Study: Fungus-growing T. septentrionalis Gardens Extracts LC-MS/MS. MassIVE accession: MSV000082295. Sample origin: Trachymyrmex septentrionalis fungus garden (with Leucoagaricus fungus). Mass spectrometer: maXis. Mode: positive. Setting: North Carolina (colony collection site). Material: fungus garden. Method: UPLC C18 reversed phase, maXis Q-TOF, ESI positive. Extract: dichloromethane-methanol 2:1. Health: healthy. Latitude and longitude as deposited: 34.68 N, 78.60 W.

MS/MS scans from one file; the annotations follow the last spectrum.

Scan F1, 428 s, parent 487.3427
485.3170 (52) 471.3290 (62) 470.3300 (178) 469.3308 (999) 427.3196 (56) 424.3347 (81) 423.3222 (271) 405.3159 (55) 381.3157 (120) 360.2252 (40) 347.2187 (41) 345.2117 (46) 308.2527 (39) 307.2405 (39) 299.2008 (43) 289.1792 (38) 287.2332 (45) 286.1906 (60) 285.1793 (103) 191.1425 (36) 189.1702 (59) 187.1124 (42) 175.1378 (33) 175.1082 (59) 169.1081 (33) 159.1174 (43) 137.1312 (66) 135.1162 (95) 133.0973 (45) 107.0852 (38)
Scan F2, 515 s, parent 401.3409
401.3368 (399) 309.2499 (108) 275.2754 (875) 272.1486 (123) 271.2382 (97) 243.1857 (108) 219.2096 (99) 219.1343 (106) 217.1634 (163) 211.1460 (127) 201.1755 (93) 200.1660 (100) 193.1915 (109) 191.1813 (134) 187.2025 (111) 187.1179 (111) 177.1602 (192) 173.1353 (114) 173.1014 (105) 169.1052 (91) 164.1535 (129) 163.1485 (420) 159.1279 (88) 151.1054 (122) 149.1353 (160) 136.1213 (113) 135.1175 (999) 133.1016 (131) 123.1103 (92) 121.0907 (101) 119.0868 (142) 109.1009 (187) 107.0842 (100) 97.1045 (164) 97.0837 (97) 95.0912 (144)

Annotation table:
F1 (487.3427): Fragment formulas: 469.3308 C30H45O4+, 381.3157 C27H41O+, 135.1162 C10H15+. Ion formula C30H47O5+; adduct and structure open.
F2 (401.3409): Main product ions: 275.2754 C20H35+, 163.1485 C12H19+, 135.1175 C10H15+. Ion formula C27H45O2+; adduct and structure open. Class: Steroids and steroid derivatives.
Structure candidates for C27H44O2 [M+H]+, most likely first: Calcidiol, C=C1CCC(O)CC1=CC=C1CCCC2(C)C1CCC2C(C)CCCC(C)(C)O (0.13) | CC(C)=CCCC(C)C1CCC2C3CC=C4C(O)C(O)CCC4(C)C3CCC12C (0.06) | CC(C)=CCCC(C)C1CCC2C3CC=C4CC(O)C(O)CC4(C)C3CCC12C (0.06) | C=C1CC(O)C(O)CC1=CC=C1CCCC2(C)C1CCC2C(C)CCCC(C)C (0.05) | other (0.70)
